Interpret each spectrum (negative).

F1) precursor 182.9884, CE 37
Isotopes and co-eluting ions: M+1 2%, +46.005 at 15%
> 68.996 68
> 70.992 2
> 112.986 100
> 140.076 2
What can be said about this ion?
The ion is C3HF6O2-. Estimated probability 0.92. RT = 899 s.
Assigned peaks: m/z 68.996 CF3- (C2HF3O2 lost); m/z 112.986 C2F3O2- (CHF3 lost)

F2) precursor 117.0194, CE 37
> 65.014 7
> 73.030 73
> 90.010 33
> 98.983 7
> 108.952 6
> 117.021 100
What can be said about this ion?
Likely formula C4H6O4 ([M-H]-, ion C4H5O4-). Estimated probability 0.95. RT = 900 s.
Assigned peaks: m/z 73.030 C3H5O2- (CO2 lost)
Ranked candidates for C4H6O4 [M-H]-: Succinic acid, O=C(O)CCC(=O)O 8%; CC(O)C(=O)C(=O)O 7%; 2-(2-hydroxyoxiran-2-yl)acetic acid, O=C(O)CC1(O)CO1 6%; Methylmalonic acid, CC(C(=O)O)C(=O)O 4%; 3-methoxyoxirane-2-carboxylic acid, COC1OC1C(=O)O 3%; not listed 72%

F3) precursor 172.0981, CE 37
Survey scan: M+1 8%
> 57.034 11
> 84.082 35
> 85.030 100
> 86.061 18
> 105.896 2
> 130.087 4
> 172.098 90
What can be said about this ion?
Likely formula C8H15NO3 ([M-H]-, ion C8H14NO3-). Estimated probability 0.99. RT = 907 s.
Assigned peaks: m/z 57.034 C3H5O- (C5H9NO2 lost); m/z 84.082 C5H10N- (C3H4O3 lost); m/z 85.030 C4H5O2- (C4H9NO lost); m/z 86.061 C4H8NO- (C4H6O2 lost); m/z 130.087 C6H12NO2- (C2H2O lost); m/z 172.098 precursor
Ranked candidates for C8H15NO3 [M-H]-: CC(C)(C(=O)O)N1CCOCC1 33%; not listed 67%

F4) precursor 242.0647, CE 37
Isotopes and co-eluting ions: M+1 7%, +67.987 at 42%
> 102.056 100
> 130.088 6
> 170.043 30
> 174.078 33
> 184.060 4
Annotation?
Likely formula C7H13NO4 ([M-H+HCOONa]-, ion C8H13NNaO6-). Class: Carboxylic acids and derivatives. This ion alone may not settle the call. Estimated probability 0.92. RT = 907 s.
Assigned peaks: m/z 102.056 C4H8NO2- (C4H5NaO4 lost); m/z 130.088 C6H12NO2- (C2HNaO4 lost); m/z 170.043 C5H9NNaO4- (C3H4O2 lost); m/z 174.078 C7H12NO4- (CHNaO2 lost); m/z 184.060 C6H11NNaO4- (C2H2O2 lost)

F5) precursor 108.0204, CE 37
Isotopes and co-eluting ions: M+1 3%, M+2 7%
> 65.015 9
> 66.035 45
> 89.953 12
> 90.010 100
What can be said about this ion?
Likely formula C4H3N3O ([M-H]-, ion C4H2N3O-). Estimated probability 0.98. RT = 908 s.
Assigned peaks: m/z 65.015 C3HN2- (HNCO lost); m/z 90.010 C4N3- (H2O lost)
Ranked candidates for C4H3N3O [M-H]-: 2-[amino(hydroxy)methylidene]propanedinitrile, N#CC(C#N)=C(N)O 20%; N#CCC(C#N)=NO (in silico) 11%; 2-[(hydroxyamino)methylidene]propanedinitrile, N#CC(C#N)=CNO 7%; not listed 62%

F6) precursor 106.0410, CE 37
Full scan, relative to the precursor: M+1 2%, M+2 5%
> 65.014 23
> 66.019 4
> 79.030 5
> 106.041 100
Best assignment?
The ion is C5H4N3-. Estimated probability 0.99. RT = 908 s.
Assigned peaks: m/z 65.014 C3HN2- (C2H3N lost); m/z 79.030 C4H3N2- (HCN lost); m/z 106.041 precursor

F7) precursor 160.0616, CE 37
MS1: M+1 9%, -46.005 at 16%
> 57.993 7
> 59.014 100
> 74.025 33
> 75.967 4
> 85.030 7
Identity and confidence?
The ion is C6H10NO4-. Estimated probability 1.00. RT = 915 s.
Assigned peaks: m/z 57.993 CNO2- (C5H10O2 lost); m/z 59.014 C2H3O2- (C4H7NO2 lost); m/z 74.025 C2H4NO2- (C4H6O2 lost); m/z 85.030 C4H5O2- (C2H5NO2 lost)

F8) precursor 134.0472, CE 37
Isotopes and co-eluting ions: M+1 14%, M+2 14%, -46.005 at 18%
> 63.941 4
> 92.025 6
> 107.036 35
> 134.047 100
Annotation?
The ion is C5H4N5-. Estimated probability 1.00. RT = 919 s.
Assigned peaks: m/z 92.025 C4H2N3- (CH2N2 lost); m/z 107.036 C4H3N4- (HCN lost); m/z 134.047 precursor

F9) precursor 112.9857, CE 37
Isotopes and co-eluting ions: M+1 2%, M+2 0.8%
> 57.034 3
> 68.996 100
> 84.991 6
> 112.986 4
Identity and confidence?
The ion is C2F3O2-. May be an in-source fragment. Estimated probability 1.00. RT = 921 s.
Assigned peaks: m/z 68.996 CF3- (CO2 lost); m/z 84.991 CF3O- (CO lost); m/z 112.986 precursor

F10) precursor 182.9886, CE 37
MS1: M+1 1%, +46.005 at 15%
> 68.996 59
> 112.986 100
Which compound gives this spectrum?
The ion is C3HF6O2-. Class: Organooxygen compounds. Estimated probability 0.99. RT = 924 s.
Assigned peaks: m/z 68.996 CF3- (C2HF3O2 lost); m/z 112.986 C2F3O2- (CHF3 lost)

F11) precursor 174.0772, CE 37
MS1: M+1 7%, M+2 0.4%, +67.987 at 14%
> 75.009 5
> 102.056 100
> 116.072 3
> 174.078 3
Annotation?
Likely formula C7H13NO4 ([M-H]-, ion C7H12NO4-). Class: Carboxylic acids and derivatives. Estimated probability 0.98. RT = 927 s.
Assigned peaks: m/z 75.009 C2H3O3- (C5H9NO lost); m/z 102.056 C4H8NO2- (C3H4O2 lost); m/z 174.078 precursor

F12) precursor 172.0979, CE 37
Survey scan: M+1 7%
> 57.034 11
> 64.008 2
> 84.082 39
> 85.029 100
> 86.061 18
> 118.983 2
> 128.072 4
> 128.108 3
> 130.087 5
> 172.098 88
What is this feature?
Likely formula C8H15NO3 ([M-H]-, ion C8H14NO3-). Estimated probability 0.99. RT = 931 s.
Assigned peaks: m/z 57.034 C3H5O- (C5H9NO2 lost); m/z 84.082 C5H10N- (C3H4O3 lost); m/z 85.029 C4H5O2- (C4H9NO lost); m/z 86.061 C4H8NO- (C4H6O2 lost); m/z 130.087 C6H12NO2- (C2H2O lost); m/z 172.098 precursor
Ranked candidates for C8H15NO3 [M-H]-: CC(C)(C(=O)O)N1CCOCC1 33%; not listed 67%

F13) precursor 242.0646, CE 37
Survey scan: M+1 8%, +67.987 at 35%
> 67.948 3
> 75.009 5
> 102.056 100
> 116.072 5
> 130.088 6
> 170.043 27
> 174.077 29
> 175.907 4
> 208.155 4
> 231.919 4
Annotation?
Likely formula C7H13NO4 ([M-H+HCOONa]-, ion C8H13NNaO6-). Class: Carboxylic acids and derivatives. This ion alone may not settle the call. Estimated probability 0.92. RT = 932 s.
Assigned peaks: m/z 75.009 C2H3O3- (C6H10NNaO3 lost); m/z 102.056 C4H8NO2- (C4H5NaO4 lost); m/z 116.072 C5H10NO2- (C3H3NaO4 lost); m/z 130.088 C6H12NO2- (C2HNaO4 lost); m/z 170.043 C5H9NNaO4- (C3H4O2 lost); m/z 174.077 C7H12NO4- (CHNaO2 lost)

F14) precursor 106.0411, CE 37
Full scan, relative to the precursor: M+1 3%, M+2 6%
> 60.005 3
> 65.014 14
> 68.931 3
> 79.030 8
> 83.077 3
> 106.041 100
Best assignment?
The ion is C5H4N3-. Estimated probability 0.99. RT = 934 s.
Assigned peaks: m/z 65.014 C3HN2- (C2H3N lost); m/z 79.030 C4H3N2- (HCN lost); m/z 106.041 precursor

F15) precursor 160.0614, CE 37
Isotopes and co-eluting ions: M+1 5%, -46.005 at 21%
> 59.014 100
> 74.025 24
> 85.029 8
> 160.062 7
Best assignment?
The ion is C6H10NO4-. Estimated probability 1.00. RT = 941 s.
Assigned peaks: m/z 59.014 C2H3O2- (C4H7NO2 lost); m/z 74.025 C2H4NO2- (C4H6O2 lost); m/z 85.029 C4H5O2- (C2H5NO2 lost); m/z 160.062 precursor

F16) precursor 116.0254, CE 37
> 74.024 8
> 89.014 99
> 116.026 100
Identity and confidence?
Likely formula C6H3N3 ([M-H]-, ion C6H2N3-). Estimated probability 0.98. RT = 945 s.
Ranked candidates for C6H3N3 [M-H]-: prop-1-ene-1,1,3-tricarbonitrile, N#CCC=C(C#N)C#N 10%; 1H-pyrrole-3,4-dicarbonitrile, N#Cc1c[nH]cc1C#N 4%; 1H-pyrrole-2,3-dicarbonitrile, N#Cc1cc[nH]c1C#N 3%; not listed 83%

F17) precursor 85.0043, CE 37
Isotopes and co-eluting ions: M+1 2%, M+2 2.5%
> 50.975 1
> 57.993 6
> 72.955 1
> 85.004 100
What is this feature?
Likely formula C2H2N2O2 ([M-H]-, ion C2HN2O2-). Estimated probability 0.93. RT = 947 s.
Assigned peaks: m/z 57.993 CNO2- (HCN lost); m/z 85.004 precursor
Ranked candidates for C2H2N2O2 [M-H]-: 1-cyano-N-hydroxyformamide, N#CC(=O)NO 28%; not listed 72%

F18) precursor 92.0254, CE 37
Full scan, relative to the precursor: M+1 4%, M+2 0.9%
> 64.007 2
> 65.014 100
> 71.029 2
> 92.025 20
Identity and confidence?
The ion is C4H2N3-. May be an in-source fragment. Estimated probability 0.99. RT = 947 s.
Assigned peaks: m/z 65.014 C3HN2- (HCN lost); m/z 92.025 precursor

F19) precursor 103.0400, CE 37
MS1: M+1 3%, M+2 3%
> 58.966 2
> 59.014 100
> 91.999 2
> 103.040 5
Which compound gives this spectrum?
The ion is C4H7O3-. Estimated probability 1.00. RT = 948 s.
Assigned peaks: m/z 59.014 C2H3O2- (C2H4O lost); m/z 103.040 precursor

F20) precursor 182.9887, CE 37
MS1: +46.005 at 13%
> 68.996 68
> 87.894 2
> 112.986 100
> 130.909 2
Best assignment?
The ion is C3HF6O2-. Estimated probability 0.98. RT = 949 s.
Assigned peaks: m/z 68.996 CF3- (C2HF3O2 lost); m/z 112.986 C2F3O2- (CHF3 lost)

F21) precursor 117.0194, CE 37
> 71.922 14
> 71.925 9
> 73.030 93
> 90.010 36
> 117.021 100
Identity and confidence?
The ion is C4H5O4-. Estimated probability 1.00. RT = 950 s.
Assigned peaks: m/z 73.030 C3H5O2- (CO2 lost); m/z 117.021 precursor

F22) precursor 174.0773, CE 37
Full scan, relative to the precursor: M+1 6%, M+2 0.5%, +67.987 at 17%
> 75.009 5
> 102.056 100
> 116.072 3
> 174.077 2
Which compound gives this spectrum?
Likely formula C7H13NO4 ([M-H]-, ion C7H12NO4-). Class: Carboxylic acids and derivatives. Estimated probability 0.98. RT = 952 s.
Assigned peaks: m/z 75.009 C2H3O3- (C5H9NO lost); m/z 102.056 C4H8NO2- (C3H4O2 lost); m/z 174.077 precursor

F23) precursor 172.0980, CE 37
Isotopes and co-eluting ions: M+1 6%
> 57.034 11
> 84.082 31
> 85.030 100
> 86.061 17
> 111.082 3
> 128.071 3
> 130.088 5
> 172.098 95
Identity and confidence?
Likely formula C8H15NO3 ([M-H]-, ion C8H14NO3-). Estimated probability 0.99. RT = 956 s.
Assigned peaks: m/z 57.034 C3H5O- (C5H9NO2 lost); m/z 84.082 C5H10N- (C3H4O3 lost); m/z 85.030 C4H5O2- (C4H9NO lost); m/z 86.061 C4H8NO- (C4H6O2 lost); m/z 130.088 C6H12NO2- (C2H2O lost); m/z 172.098 precursor
Ranked candidates for C8H15NO3 [M-H]-: CC(C)(C(=O)O)N1CCOCC1 33%; not listed 67%

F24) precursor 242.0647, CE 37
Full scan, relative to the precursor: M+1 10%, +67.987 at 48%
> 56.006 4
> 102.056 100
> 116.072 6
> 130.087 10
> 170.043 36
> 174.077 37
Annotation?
Likely formula C7H13NO4 ([M-H+HCOONa]-, ion C8H13NNaO6-). Class: Carboxylic acids and derivatives. This ion alone may not settle the call. Estimated probability 0.92. RT = 957 s.
Assigned peaks: m/z 102.056 C4H8NO2- (C4H5NaO4 lost); m/z 116.072 C5H10NO2- (C3H3NaO4 lost); m/z 130.087 C6H12NO2- (C2HNaO4 lost); m/z 170.043 C5H9NNaO4- (C3H4O2 lost); m/z 174.077 C7H12NO4- (CHNaO2 lost)

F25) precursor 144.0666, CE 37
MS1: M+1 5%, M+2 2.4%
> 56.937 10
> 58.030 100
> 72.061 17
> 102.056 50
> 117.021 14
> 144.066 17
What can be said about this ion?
Likely formula C6H11NO3 ([M-H]-, ion C6H10NO3-). Class: Carboxylic acids and derivatives. Estimated probability 0.99. RT = 964 s.
Assigned peaks: m/z 58.030 C2H4NO- (C4H6O2 lost); m/z 102.056 C4H8NO2- (C2H2O lost); m/z 144.066 precursor
Ranked candidates for C6H11NO3 [M-H]-: 4-acetamidobutanoate, CC(=O)NCCCC(=O)O 31%; 3-acetamidobutanoic acid, CC(=O)NC(C)CC(=O)O 12%; 2-acetamidobutanoic acid, CCC(NC(C)=O)C(=O)O 6%; not listed 51%

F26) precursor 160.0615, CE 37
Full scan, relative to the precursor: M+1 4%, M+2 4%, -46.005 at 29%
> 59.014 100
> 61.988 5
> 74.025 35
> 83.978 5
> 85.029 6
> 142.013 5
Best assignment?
The ion is C6H10NO4-. Estimated probability 1.00. RT = 966 s.
Assigned peaks: m/z 59.014 C2H3O2- (C4H7NO2 lost); m/z 74.025 C2H4NO2- (C4H6O2 lost); m/z 85.029 C4H5O2- (C2H5NO2 lost)

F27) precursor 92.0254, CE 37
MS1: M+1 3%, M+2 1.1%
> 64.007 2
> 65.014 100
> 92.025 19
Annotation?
The ion is C4H2N3-. Class: Organonitrogen compounds. May be an in-source fragment. Estimated probability 1.00. RT = 972 s.
Assigned peaks: m/z 65.014 C3HN2- (HCN lost); m/z 92.025 precursor

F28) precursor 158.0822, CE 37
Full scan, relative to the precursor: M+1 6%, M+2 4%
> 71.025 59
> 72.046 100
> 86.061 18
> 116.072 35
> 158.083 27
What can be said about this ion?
Likely formula C7H13NO3 ([M-H]-, ion C7H12NO3-). Estimated probability 0.96. RT = 973 s.
Assigned peaks: m/z 72.046 C3H6NO- (C4H6O2 lost); m/z 86.061 C4H8NO- (C3H4O2 lost); m/z 116.072 C5H10NO2- (C2H2O lost); m/z 158.083 precursor

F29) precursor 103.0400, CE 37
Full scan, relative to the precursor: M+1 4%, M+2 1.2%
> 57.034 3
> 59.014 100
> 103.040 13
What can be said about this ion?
The ion is C4H7O3-. Estimated probability 1.00. RT = 973 s.
Assigned peaks: m/z 59.014 C2H3O2- (C2H4O lost); m/z 103.040 precursor

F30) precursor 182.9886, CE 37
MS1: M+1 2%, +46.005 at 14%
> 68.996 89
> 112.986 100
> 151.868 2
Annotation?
The ion is C3HF6O2-. Estimated probability 0.92. RT = 974 s.
Assigned peaks: m/z 68.996 CF3- (C2HF3O2 lost); m/z 112.986 C2F3O2- (CHF3 lost)

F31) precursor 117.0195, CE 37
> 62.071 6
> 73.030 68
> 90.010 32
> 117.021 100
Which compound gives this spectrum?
The ion is C4H5O4-. Estimated probability 1.00. RT = 975 s.
Assigned peaks: m/z 73.030 C3H5O2- (CO2 lost); m/z 117.021 precursor

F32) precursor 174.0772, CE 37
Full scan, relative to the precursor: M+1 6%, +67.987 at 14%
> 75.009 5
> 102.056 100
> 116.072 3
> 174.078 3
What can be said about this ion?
Likely formula C7H13NO4 ([M-H]-, ion C7H12NO4-). Class: Carboxylic acids and derivatives. Estimated probability 0.98. RT = 976 s.
Assigned peaks: m/z 75.009 C2H3O3- (C5H9NO lost); m/z 102.056 C4H8NO2- (C3H4O2 lost); m/z 174.078 precursor

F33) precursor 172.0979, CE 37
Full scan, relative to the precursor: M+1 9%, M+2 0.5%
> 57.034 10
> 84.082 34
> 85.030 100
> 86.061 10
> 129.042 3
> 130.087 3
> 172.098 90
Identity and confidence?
Likely formula C8H15NO3 ([M-H]-, ion C8H14NO3-). Estimated probability 0.99. RT = 980 s.
Assigned peaks: m/z 57.034 C3H5O- (C5H9NO2 lost); m/z 84.082 C5H10N- (C3H4O3 lost); m/z 85.030 C4H5O2- (C4H9NO lost); m/z 86.061 C4H8NO- (C4H6O2 lost); m/z 172.098 precursor
Ranked candidates for C8H15NO3 [M-H]-: CC(C)(C(=O)O)N1CCOCC1 33%; not listed 67%

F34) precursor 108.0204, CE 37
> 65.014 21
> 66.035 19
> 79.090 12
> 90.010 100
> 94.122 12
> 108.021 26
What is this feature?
Likely formula C4H3N3O ([M-H]-, ion C4H2N3O-). Estimated probability 0.97. RT = 981 s.
Assigned peaks: m/z 65.014 C3HN2- (HNCO lost); m/z 90.010 C4N3- (H2O lost); m/z 108.021 precursor
Ranked candidates for C4H3N3O [M-H]-: 2-[amino(hydroxy)methylidene]propanedinitrile, N#CC(C#N)=C(N)O 20%; N#CCC(C#N)=NO (in silico) 11%; 2-[(hydroxyamino)methylidene]propanedinitrile, N#CC(C#N)=CNO 7%; not listed 62%

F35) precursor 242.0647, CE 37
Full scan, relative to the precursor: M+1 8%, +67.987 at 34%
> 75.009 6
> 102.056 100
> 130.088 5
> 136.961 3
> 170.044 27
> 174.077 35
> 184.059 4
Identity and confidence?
Likely formula C7H13NO4 ([M-H+HCOONa]-, ion C8H13NNaO6-). Class: Carboxylic acids and derivatives. This ion alone may not settle the call. Estimated probability 0.92. RT = 982 s.
Assigned peaks: m/z 75.009 C2H3O3- (C6H10NNaO3 lost); m/z 102.056 C4H8NO2- (C4H5NaO4 lost); m/z 130.088 C6H12NO2- (C2HNaO4 lost); m/z 170.044 C5H9NNaO4- (C3H4O2 lost); m/z 174.077 C7H12NO4- (CHNaO2 lost); m/z 184.059 C6H11NNaO4- (C2H2O2 lost)

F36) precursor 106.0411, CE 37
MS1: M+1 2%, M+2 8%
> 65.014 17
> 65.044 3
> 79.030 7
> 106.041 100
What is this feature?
The ion is C5H4N3-. Estimated probability 0.99. RT = 983 s.
Assigned peaks: m/z 65.014 C3HN2- (C2H3N lost); m/z 79.030 C4H3N2- (HCN lost); m/z 106.041 precursor

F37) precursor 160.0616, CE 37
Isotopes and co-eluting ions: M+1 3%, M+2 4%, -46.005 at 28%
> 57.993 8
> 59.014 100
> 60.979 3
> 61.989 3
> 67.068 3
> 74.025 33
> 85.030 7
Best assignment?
The ion is C6H10NO4-. Estimated probability 1.00. RT = 990 s.
Assigned peaks: m/z 57.993 CNO2- (C5H10O2 lost); m/z 59.014 C2H3O2- (C4H7NO2 lost); m/z 74.025 C2H4NO2- (C4H6O2 lost); m/z 85.030 C4H5O2- (C2H5NO2 lost)

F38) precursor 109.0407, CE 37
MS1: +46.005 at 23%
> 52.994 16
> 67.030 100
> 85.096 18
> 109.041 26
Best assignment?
Likely formula C5H6N2O ([M-H]-, ion C5H5N2O-). Estimated probability 0.98. RT = 994 s.
Assigned peaks: m/z 67.030 C3H3N2- (C2H2O lost); m/z 109.041 precursor
Ranked candidates for C5H6N2O [M-H]-: 1-Acetylimidazole, CC(=O)n1ccnc1 36%; 1-imidazol-1-ylethenol, C=C(O)n1ccnc1 3%; not listed 61%

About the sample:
Organism or sample type: Mus musculus
Acquired on: Thermo Q Exactive Plus Orbitrap
Genotype: GLS2 knockout
Time: 60 min after glutamine
Material: primary hepatocytes
Treatment: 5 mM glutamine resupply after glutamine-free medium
Sample: chromatography: Other; HILICpak VT50 2D column (150 mm x 2.0 mm, 5 µm particle size, Shodex, Japan)
Title: GLS2KO vs WT mouse hepatocytes
